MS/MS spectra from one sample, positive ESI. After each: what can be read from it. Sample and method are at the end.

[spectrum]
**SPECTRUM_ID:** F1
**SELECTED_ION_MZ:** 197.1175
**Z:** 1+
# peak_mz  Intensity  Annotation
197.1174  6201  C11H17O3+ (precursor)
179.1068  2649  C11H15O2+ (H2O lost)
173.9850  2020
161.0963  1700  C11H13O+ (2 H2O lost)
155.9743  1610
150.9689  1760
135.1171  1400  C10H15+ (CH2O3 lost)
133.1014  5200  C10H13+ (CH2O2 + H2O lost)
132.9584  1990
111.9848  1190
107.0860  10000  C8H11+ (C3H6O3 lost)
105.0703  1670  C8H9+ (C3H8O3 lost)
91.0549  1060  C7H7+
70.9587  930
Interpretation: C11H16O3, [M+H]+: Loliolide or an isomer (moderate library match). C1(C)(C)CC(O)CC2(C)OC(=O)C=C12. Collision energy 27.5.

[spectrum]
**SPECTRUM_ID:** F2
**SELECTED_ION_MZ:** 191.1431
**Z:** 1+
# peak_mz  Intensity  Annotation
191.1432  4780  C13H19O+ (precursor)
173.1327  5659  C13H17+ (H2O lost)
158.1092  1410  C12H14+•
149.1326  1970  C11H17+ (C2H2O lost)
147.1171  1190  C11H15+ (C2H4O lost)
145.1013  1949  C11H13+ (C2H6O lost)
133.1013  10000  C10H13+ (C3H6O lost)
131.0857  3401  C10H11+ (C3H8O lost)
121.1016  1520  C9H13+ (C4H6O lost)
119.0860  1920  C9H11+ (C4H8O lost)
107.0860  2190  C8H11+ (C5H8O lost)
105.0704  3630  C8H9+ (C5H10O lost)
93.0705  1140  C7H9+ (C6H10O lost)
91.0548  1390  C7H7+
Interpretation: The ion is C13H19O+. Confidence 1.00. Collision energy 27.5.

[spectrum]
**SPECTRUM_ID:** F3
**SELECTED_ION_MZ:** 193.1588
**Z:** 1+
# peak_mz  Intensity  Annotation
193.1588  1899  C13H21O+ (precursor)
175.1483  10000  C13H19+ (H2O lost)
147.1169  1660  C11H15+ (C2H6O lost)
135.1169  1740  C10H15+ (C3H6O lost)
133.1013  6782  C10H13+ (C3H8O lost)
119.0859  5732  C9H11+ (C4H10O lost)
109.1016  2240  C8H13+ (C5H8O lost)
107.0860  820  C8H11+ (C5H10O lost)
105.0704  1770  C8H9+ (C5H12O lost)
95.0861  2490  C7H11+ (C6H10O lost)
93.0705  840  C7H9+
81.0342  810  C5H5O+
69.0707  1070  C5H9+
67.0551  1000  C5H7+
Interpretation: The ion is C13H21O+. Confidence 1.00. Collision energy 27.5.

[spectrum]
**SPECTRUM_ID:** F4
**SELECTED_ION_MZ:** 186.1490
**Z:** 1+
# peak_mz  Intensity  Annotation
168.1384  360
70.0659  10000  C4H8N+
Interpretation: Likely formula C10H19NO2 ([M+H]+, ion C10H20NO2+). Confidence 0.96. Collision energy 27.5.

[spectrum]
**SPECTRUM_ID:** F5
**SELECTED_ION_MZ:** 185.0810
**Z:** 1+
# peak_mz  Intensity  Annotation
149.0599  490  C9H9O2+ (2 H2O lost)
145.0284  640
137.0598  610  C8H9O2+ (CH4O2 lost)
123.0443  10000  C7H7O2+ (C2H6O2 lost)
121.0651  460  C8H9O+ (CH2O2 + H2O lost)
117.0338  440  C8H5O+ (CH8O3 lost)
95.0496  910  C6H7O+ (C3H6O3 lost)
81.0705  310
67.0550  980  C5H7+
55.0187  1290  C3H3O+
Interpretation: Likely formula C9H12O4 ([M+H]+, ion C9H13O4+). Confidence 0.84. Collision energy 27.5.

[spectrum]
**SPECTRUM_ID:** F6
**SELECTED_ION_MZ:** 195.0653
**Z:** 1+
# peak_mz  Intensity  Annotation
177.0548  4871  C10H9O3+ (H2O lost)
153.0547  6001  C8H9O3+ (C2H2O lost)
151.0391  8110  C8H7O3+ (C2H4O lost)
149.0598  3611  C9H9O2+ (CH2O2 lost)
145.0285  3049  C9H5O2+ (CH6O2 lost)
123.0442  2209  C7H7O2+ (C3H4O2 lost)
121.0652  3020  C8H9O+ (C2H2O3 lost)
109.0288  7681  C6H5O2+ (C4H6O2 lost)
107.0496  7119  C7H7O+ (C3H4O3 lost)
103.0546  2300  C8H7+ (C2H4O4 lost)
95.0497  10000  C6H7O+
81.0706  2120  C6H9+
81.0342  2050  C5H5O+
79.0549  6558  C6H7+
Interpretation: The ion is C10H11O4+. Confidence 1.00. Collision energy 27.5.

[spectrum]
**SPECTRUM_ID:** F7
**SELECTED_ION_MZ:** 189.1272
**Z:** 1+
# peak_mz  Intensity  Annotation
189.1274  10000  C13H17O+ (precursor)
174.1043  340
159.0808  730  C11H11O+ (C2H6 lost)
157.1014  1600  C12H13+ (CH4O lost)
142.0779  3550  C11H10+•
141.0700  410  C11H9+ (C2H8O lost)
131.0858  460  C10H11+ (C3H6O lost)
131.0493  820  C9H7O+ (C4H10 lost)
129.0701  1479  C10H9+ (C3H8O lost)
128.0623  340
109.0653  900  C7H9O+ (C6H8 lost)
91.0548  740  C7H7+ (C6H10O lost)
79.0550  660  C6H7+
70.0660  770
Interpretation: Precursor ion composition C13H17O+; no structure assigned. Collision energy 27.5.

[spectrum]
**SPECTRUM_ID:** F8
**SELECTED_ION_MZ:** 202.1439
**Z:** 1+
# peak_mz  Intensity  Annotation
202.1438  2900  C10H20NO3+ (precursor)
184.1332  2910  C10H18NO2+ (H2O lost)
170.1176  4180  C9H16NO2+ (CH4O lost)
152.1070  10000  C9H14NO+ (CH6O2 lost)
125.0962  470  C8H13O+ (C2H7NO2 lost)
124.1123  3601  C8H14N+ (C2H6O3 lost)
96.0813  5918  C6H10N+
79.0549  330
69.0342  990  C4H5O+
Interpretation: Likely formula C10H19NO3 ([M+H]+, ion C10H20NO3+). Confidence 0.96. Collision energy 27.5.

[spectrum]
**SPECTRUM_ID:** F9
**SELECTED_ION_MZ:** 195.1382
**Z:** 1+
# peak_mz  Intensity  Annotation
195.1381  2040  C12H19O2+ (precursor)
159.1170  1610  C12H15+ (2 H2O lost)
149.1325  1801  C11H17+ (CH2O2 lost)
135.1169  2571  C10H15+ (C2H4O2 lost)
133.1013  2529  C10H13+ (C2H6O2 lost)
107.0859  2671  C8H11+ (C4H8O2 lost)
95.0861  2959  C7H11+
93.0705  6001  C7H9+
91.0548  3870  C7H7+
81.0706  10000  C6H9+
79.0549  4221  C6H7+
69.0707  2061  C5H9+
67.0551  7280  C5H7+
55.0551  2090  C4H7+
Interpretation: The ion is C12H19O2+. Confidence 1.00. Collision energy 27.5.

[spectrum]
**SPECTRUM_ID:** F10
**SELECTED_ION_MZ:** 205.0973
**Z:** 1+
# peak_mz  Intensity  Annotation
188.0707  9712  C11H10NO2+ (NH3 lost)
170.0601  880  C11H8NO+ (H2O + NH3 lost)
159.0916  1060  C10H11N2+ tryptophan immonium
146.0601  10000  C9H8NO+ (C2H5NO lost)
144.0809  2350  C10H10N+ (CH3NO2 lost)
143.0732  580
142.0653  440  C10H8N+ (CH5NO2 lost)
132.0809  1000  C9H10N+ from *Cc1c[nH]c2ccccc12
130.0652  350  C9H8N+ indolylmethyl (quinolinium)
118.0655  4500  C8H8N+ from *c1c[nH]c2ccccc12
Interpretation: Neutral formula C11H12N2O2 ([M+H]+); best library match Tryptophan, SMILES NC(Cc1c[nH]c2ccccc12)C(=O)O. Collision energy 27.5.

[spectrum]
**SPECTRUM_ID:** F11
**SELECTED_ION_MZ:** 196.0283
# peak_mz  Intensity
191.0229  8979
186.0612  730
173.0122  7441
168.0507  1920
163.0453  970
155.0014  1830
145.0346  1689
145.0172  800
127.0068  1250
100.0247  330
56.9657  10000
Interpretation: No confident match or formula. Collision energy 27.5.

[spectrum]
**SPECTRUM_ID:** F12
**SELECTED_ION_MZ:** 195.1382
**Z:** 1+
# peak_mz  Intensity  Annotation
195.1382  7559  C12H19O2+ (precursor)
149.1326  1780  C11H17+ (CH2O2 lost)
135.1170  2469  C10H15+ (C2H4O2 lost)
133.1013  1710  C10H13+ (C2H6O2 lost)
107.0860  3611  C8H11+ (C4H8O2 lost)
95.0861  3491  C7H11+
93.0705  5640  C7H9+
91.0548  2991  C7H7+
83.0498  10000  C5H7O+
81.0706  8730  C6H9+
79.0549  4709  C6H7+
67.0551  5742  C5H7+
55.0551  2050  C4H7+
55.0188  1910  C3H3O+
Interpretation: The ion is C12H19O2+. Confidence 1.00. Collision energy 27.5.

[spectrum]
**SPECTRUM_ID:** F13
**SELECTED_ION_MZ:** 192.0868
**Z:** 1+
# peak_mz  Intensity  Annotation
192.0868  790  C7H14NO5+ (precursor)
174.1491  1160
174.0763  1639  C7H12NO4+ (H2O lost)
156.0656  3879  C7H10NO3+ (2 H2O lost)
146.0812  1120  C6H12NO3+ (CH2O2 lost)
132.0657  2561  C5H10NO3+ (C2H4O2 lost)
128.0708  800  C6H10NO2+ (CH2O2 + H2O lost)
114.0553  8608  C5H8NO2+ (C2H6O3 lost)
98.0970  940
97.0290  1460  C5H5O2+ (C2H9NO3 lost)
96.0449  10000  C5H6NO+ (C2H8O4 lost)
88.0399  4951  C3H6NO2+
86.0607  410  C4H8NO+
68.0503  750  C4H6N+
Interpretation: Likely formula C7H13NO5 ([M+H]+, ion C7H14NO5+). Likely class: Carboxylic acids and derivatives. Confidence 0.97. Collision energy 27.5.

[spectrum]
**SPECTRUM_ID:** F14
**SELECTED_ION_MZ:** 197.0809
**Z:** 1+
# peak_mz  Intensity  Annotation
197.0810  1190  C10H13O4+ (precursor)
179.0704  1230  C10H11O3+ (H2O lost)
151.0754  670  C9H11O2+ (CH2O2 lost)
127.0391  10000  C6H7O3+ (C4H6O lost)
111.0808  2000  C7H11O+ (C3H2O3 lost)
109.0653  540  C7H9O+ (C3H4O3 lost)
105.0703  600  C8H9+ (C2H4O4 lost)
105.0340  2100  C7H5O+ (C3H8O3 lost)
97.0289  1090  C5H5O2+
95.0861  690  C7H11+
95.0497  1180  C6H7O+
81.0706  590  C6H9+
79.0549  530  C6H7+
71.0499  520  C4H7O+
Interpretation: Likely formula C10H12O4 ([M+H]+, ion C10H13O4+). Confidence 0.80. Collision energy 27.5.
Ranked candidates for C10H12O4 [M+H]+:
  15% Sweroside aglycone, C=CC1C(O)OC=C2C(=O)OCCC21
  85% other

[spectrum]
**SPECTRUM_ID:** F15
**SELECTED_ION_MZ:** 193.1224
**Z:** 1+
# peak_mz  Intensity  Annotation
175.1119  2520  C12H15O+ (H2O lost)
147.1167  2140  C11H15+ (CH2O2 lost)
133.1012  1570  C10H13+ (C2H4O2 lost)
121.0650  2290  C8H9O+ (C4H8O lost)
120.0527  2710
119.0858  3711  C9H11+ (C3H6O2 lost)
105.0703  3159  C8H9+ (C4H8O2 lost)
95.0497  3931  C6H7O+ (C6H10O lost)
93.0704  2920  C7H9+
91.0548  3799  C7H7+
81.0342  10000  C5H5O+
79.0550  1899  C6H7+
67.0551  2400  C5H7+
57.0344  3911  C3H5O+
Interpretation: The ion is C12H17O2+. Confidence 1.00. Collision energy 27.5.

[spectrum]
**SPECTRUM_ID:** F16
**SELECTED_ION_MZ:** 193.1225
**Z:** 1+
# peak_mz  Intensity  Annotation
193.1225  4351  C12H17O2+ (precursor)
175.1119  3831  C12H15O+ (H2O lost)
157.1013  3630  C12H13+ (2 H2O lost)
149.0962  3159  C10H13O+ (C2H4O lost)
147.1169  3750  C11H15+ (CH2O2 lost)
133.1013  10000  C10H13+ (C2H4O2 lost)
105.0704  5391  C8H9+ (C4H8O2 lost)
95.0497  4971  C6H7O+ (C6H10O lost)
93.0705  5469  C7H9+
91.0548  8721  C7H7+
81.0706  3101  C6H9+
81.0342  9790  C5H5O+
79.0550  5010  C6H7+
67.0551  4861  C5H7+
Interpretation: The ion is C12H17O2+. Confidence 1.00. Collision energy 27.5.

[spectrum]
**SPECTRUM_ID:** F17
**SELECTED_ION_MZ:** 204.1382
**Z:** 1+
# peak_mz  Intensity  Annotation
204.1384  10000  C13H18NO+ (precursor)
186.1280  420  C13H16N+ (H2O lost)
176.1436  670  C12H18N+ (CO lost)
174.1280  690  C12H16N+ (CH2O lost)
162.1278  480  C11H16N+ (C2H2O lost)
162.0917  400  C10H12NO+ (C3H6 lost)
161.0836  460  C10H11NO+•
148.0759  720  C9H10NO+ (C4H8 lost)
147.0679  1270  C9H9NO+•
130.0653  570  C9H8N+ (C4H10O lost)
124.1125  370  C8H14N+ (C5H4O lost)
120.0811  620  C8H10N+ (C5H8O lost)
118.0655  580  C8H8N+ (C5H10O lost)
81.0342  470  C5H5O+
Interpretation: The ion is C13H18NO+. Confidence 0.98. Collision energy 27.5.

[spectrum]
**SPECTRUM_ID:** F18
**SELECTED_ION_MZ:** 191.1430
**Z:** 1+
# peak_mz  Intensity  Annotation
191.1431  5811  C13H19O+ (precursor)
173.1325  1700  C13H17+ (H2O lost)
149.1326  1570  C11H17+ (C2H2O lost)
137.0962  2150  C9H13O+ (C4H6 lost)
133.1013  10000  C10H13+ (C3H6O lost)
121.1014  1801  C9H13+ (C4H6O lost)
107.0860  5591  C8H11+ (C5H8O lost)
107.0496  2310  C7H7O+ (C6H12 lost)
105.0703  1930  C8H9+ (C5H10O lost)
93.0705  1450  C7H9+ (C6H10O lost)
91.0548  1670  C7H7+
81.0706  3660  C6H9+
79.0549  3760  C6H7+
69.0343  2571  C4H5O+
Interpretation: The ion is C13H19O+. Confidence 1.00. Collision energy 27.5.

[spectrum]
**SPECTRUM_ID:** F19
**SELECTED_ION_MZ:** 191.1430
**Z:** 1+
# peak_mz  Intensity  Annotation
191.1431  5508  C13H19O+ (precursor)
173.1326  5732  C13H17+ (H2O lost)
158.1090  1190  C12H14+•
149.1326  2090  C11H17+ (C2H2O lost)
147.1169  1220  C11H15+ (C2H4O lost)
145.1012  1851  C11H13+ (C2H6O lost)
135.0806  1650  C9H11O+ (C4H8 lost)
133.1013  10000  C10H13+ (C3H6O lost)
131.0857  3411  C10H11+ (C3H8O lost)
121.1014  1880  C9H13+ (C4H6O lost)
119.0858  1740  C9H11+ (C4H8O lost)
107.0860  2661  C8H11+ (C5H8O lost)
105.0703  3750  C8H9+ (C5H10O lost)
91.0547  1420  C7H7+
Interpretation: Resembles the [M+H-2H2O]+ spectrum of Dihydrojasmonic Acid (CCCCCC1C(=O)CCC1CC(=O)O, m/z 177.1274); the precursor differs by +CH2. 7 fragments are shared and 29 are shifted. Ion formula C13H19O+. Probably one more CH2 (methylated form or homolog); the site is not known. The formula is firmer than the structure. Collision energy 27.5.

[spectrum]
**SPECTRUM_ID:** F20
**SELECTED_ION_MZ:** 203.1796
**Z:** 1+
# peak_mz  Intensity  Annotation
203.1794  10000  C15H23+ (precursor)
161.1326  2010  C12H17+ (C3H6 lost)
147.1169  7368  C11H15+ (C4H8 lost)
133.1013  3669  C10H13+ (C5H10 lost)
121.1015  2400  C9H13+ (C6H10 lost)
119.0858  4670  C9H11+ (C6H12 lost)
109.1016  6479  C8H13+ (C7H10 lost)
107.0859  2240  C8H11+ (C7H12 lost)
105.0703  5288  C8H9+ (C7H14 lost)
95.0860  5942  C7H11+
93.0705  1600  C7H9+
81.0706  3899  C6H9+
69.0707  2061  C5H9+
67.0551  2700  C5H7+
Interpretation: The ion is C15H23+. Confidence 1.00. Collision energy 27.5.

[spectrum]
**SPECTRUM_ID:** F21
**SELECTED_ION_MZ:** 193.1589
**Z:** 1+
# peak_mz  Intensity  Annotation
193.1590  1860  C13H21O+ (precursor)
175.1482  10000  C13H19+ (H2O lost)
147.1169  1630  C11H15+ (C2H6O lost)
137.0963  700  C9H13O+ (C4H8 lost)
135.1170  1530  C10H15+ (C3H6O lost)
133.1013  6528  C10H13+ (C3H8O lost)
119.0858  5000  C9H11+ (C4H10O lost)
109.1016  1820  C8H13+ (C5H8O lost)
107.0859  690  C8H11+ (C5H10O lost)
105.0703  1370  C8H9+ (C5H12O lost)
95.0861  1990  C7H11+ (C6H10O lost)
91.0548  1140  C7H7+
69.0707  820  C5H9+
67.0551  770  C5H7+
Interpretation: The ion is C13H21O+. Confidence 1.00. Collision energy 27.5.

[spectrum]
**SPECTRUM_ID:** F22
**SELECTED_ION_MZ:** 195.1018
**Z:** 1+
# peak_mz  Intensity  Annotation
195.1017  10000  C11H15O3+ (precursor)
177.0910  1040  C11H13O2+ (H2O lost)
163.0756  390  C10H11O2+ (CH4O lost)
135.0805  560  C9H11O+ (C2H4O2 lost)
117.0703  440  C9H9+ (C2H6O3 lost)
107.0860  960  C8H11+ (C3H4O3 lost)
105.0702  390  C8H9+ (C3H6O3 lost)
93.0704  680  C7H9+
91.0548  1160  C7H7+
83.0498  700  C5H7O+
81.0706  840  C6H9+
79.0549  700  C6H7+
67.0551  590  C5H7+
55.0551  400  C4H7+
Interpretation: The ion is C11H15O3+. Likely class: Pyrans. Confidence 1.00. Collision energy 27.5.
Ranked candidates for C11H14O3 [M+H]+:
  11% nectriapyrone, CC=C(C)c1cc(OC)c(C)c(=O)o1
  89% other

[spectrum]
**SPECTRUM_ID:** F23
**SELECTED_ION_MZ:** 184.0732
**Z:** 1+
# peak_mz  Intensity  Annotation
184.0734  10000  C5H15NO4P+ (precursor)
161.0474  440
137.9711  320
125.0000  6328  C2H6O4P+ (C3H9N lost)
119.9607  740
119.0191  340
104.1072  350  C5H14NO+ choline
102.9687  300
101.9503  1520
98.9846  1340  H4O4P+ (C5H11N lost)
86.0970  8081  C5H12N+ (H3PO4 lost)
71.0737  830
69.9617  260
60.0816  1591  C3H10N+ protonated trimethylamine
Interpretation: Level 2: Phosphocholine | C5H15NO4P | [M]+ | C[N+](C)(C)CCOP(=O)(O)O. Collision energy 27.5.

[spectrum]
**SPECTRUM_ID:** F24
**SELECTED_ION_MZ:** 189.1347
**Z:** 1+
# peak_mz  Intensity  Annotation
189.1346  4890  C7H17N4O2+ (precursor)
172.1081  840  C7H14N3O2+ (NH3 lost)
158.0925  790  C6H12N3O2+ (CH5N lost)
144.1131  1680  C6H14N3O+ (CH3NO lost)
130.0863  1801
116.0709  3730  C5H10NO2+ from *CCCC(N)C(=O)O
115.0869  670  C5H11N2O+ (C2H6N2O lost)
84.0814  2881
74.0720  3301
72.0816  620  C4H10N+
70.0659  10000  C4H8N+
60.0816  740
60.0565  450
57.0456  880  C2H5N2+
Interpretation: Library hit: Targinine; C7H16N4O2; [M+H]+; CN=C(N)NCCCC(N)C(=O)O. Collision energy 27.5.

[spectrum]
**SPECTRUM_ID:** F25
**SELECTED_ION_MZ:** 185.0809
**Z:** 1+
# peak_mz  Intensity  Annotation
149.0600  380
145.0285  390
137.0598  470  C8H9O2+ (CH4O2 lost)
123.0443  10000  C7H7O2+ (C2H6O2 lost)
121.0650  360
120.9791  390
102.9687  390
95.0497  880  C6H7O+ (C3H6O3 lost)
93.0704  330
81.0706  320
79.0548  400  C6H7+
67.0551  1200  C5H7+
55.0187  1320  C3H3O+
Interpretation: Likely formula C9H12O4 ([M+H]+, ion C9H13O4+). Confidence 0.84. Collision energy 27.5.

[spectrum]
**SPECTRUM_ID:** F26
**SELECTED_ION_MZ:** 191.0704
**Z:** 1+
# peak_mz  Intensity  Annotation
191.0702  10000  C11H11O3+ (precursor)
176.0470  7251  C10H8O3+•
173.0597  1379  C11H9O2+ (H2O lost)
148.0518  1910  C9H8O2+•
147.0441  1530  C9H7O2+ (C2H4O lost)
146.0363  980  C9H6O2+•
133.0283  810  C8H5O2+ (C3H6O lost)
131.0494  6152  C9H7O+ (C2H4O2 lost)
130.0415  5952  C9H6O+•
118.0416  6450  C8H6O+•
105.0703  740  C8H9+ (C3H2O3 lost)
103.0547  6362  C8H7+ (C3H4O3 lost)
102.0469  2539  C8H6+•
90.0470  1100  C7H6+•
Interpretation: The ion is C11H11O3+. Confidence 1.00. Collision energy 27.5.

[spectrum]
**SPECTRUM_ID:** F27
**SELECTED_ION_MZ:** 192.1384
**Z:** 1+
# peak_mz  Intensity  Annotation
192.1382  5229  C12H18NO+ (precursor)
119.0494  10000  C8H7O+ (C4H11N lost)
109.0652  780  C7H9O+ (C5H9N lost)
100.0761  610  C5H10NO+ (C7H8 lost)
91.0548  660  C7H7+
72.0451  640  C3H6NO+
Interpretation: The ion is C12H18NO+. Likely class: Benzene and substituted derivatives. Confidence 1.00. Collision energy 27.5.

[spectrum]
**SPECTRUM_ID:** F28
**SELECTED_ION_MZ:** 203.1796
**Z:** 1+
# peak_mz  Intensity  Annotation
203.1795  8721  C15H23+ (precursor)
161.1325  2460  C12H17+ (C3H6 lost)
147.1169  10000  C11H15+ (C4H8 lost)
133.1013  4270  C10H13+ (C5H10 lost)
121.1015  1940  C9H13+ (C6H10 lost)
119.0858  4819  C9H11+ (C6H12 lost)
109.1015  3330  C8H13+ (C7H10 lost)
107.0858  2380  C8H11+ (C7H12 lost)
105.0703  6089  C8H9+ (C7H14 lost)
95.0861  4319  C7H11+
93.0704  2030  C7H9+
91.0548  2549  C7H7+
81.0706  4419  C6H9+
69.0707  1920  C5H9+
Interpretation: The ion is C15H23+. Confidence 1.00. Collision energy 27.5.

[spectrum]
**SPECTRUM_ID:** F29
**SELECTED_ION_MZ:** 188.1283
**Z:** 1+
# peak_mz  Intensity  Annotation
170.1176  2460  C9H16NO2+ (H2O lost)
146.1176  1910  C7H16NO2+ (C2H2O lost)
128.1072  3960  C7H14NO+ (C2H4O2 lost)
86.0971  10000  C5H12N+
Interpretation: Likely formula C9H17NO3 ([M+H]+, ion C9H18NO3+). Likely class: Carboxylic acids and derivatives. Confidence 0.98. Collision energy 27.5.

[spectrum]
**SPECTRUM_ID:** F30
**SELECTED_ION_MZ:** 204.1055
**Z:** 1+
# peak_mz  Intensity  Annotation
204.1053  6230  C9H18NO2S+ (precursor)
187.0788  8608  C9H15O2S+ (NH3 lost)
158.0999  3779  C8H16NS+ (CH2O2 lost)
115.0579  1990  C6H11S+ (C3H7NO2 lost)
105.0008  1639  C3H5O2S+ (C6H13N lost)
100.1125  10000  C6H14N+
86.9905  3679  C3H3OS+
83.0862  1260  C6H11+
81.0706  6011  C6H9+
79.0550  980  C6H7+
76.0222  2111  C2H6NS+
73.0114  1750  C3H5S+
58.9959  6440  C2H3S+
55.0551  3010  C4H7+
Interpretation: Likely formula C9H17NO2S ([M+H]+, ion C9H18NO2S+). Likely class: Carboxylic acids and derivatives. Confidence 1.00. Collision energy 27.5.
Ranked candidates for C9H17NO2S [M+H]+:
  27% 2-pentyl-1,3-thiazolidine-4-carboxylic acid, CCCCCC1NC(C(=O)O)CS1
  12% 2-pentan-2-yl-1,3-thiazolidine-4-carboxylic acid, CCCC(C)C1NC(C(=O)O)CS1
  4% CC(C)CCC1NC(C(=O)O)CS1 (in silico)
  3% CCC(C)CC1NC(C(=O)O)CS1 (in silico)
  54% other

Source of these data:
Source given for the study: Stemona japonica
MS platform: Q Exactive
Title: Reference metabolome of Stemona japonica, several tissues, redundant spectra removed
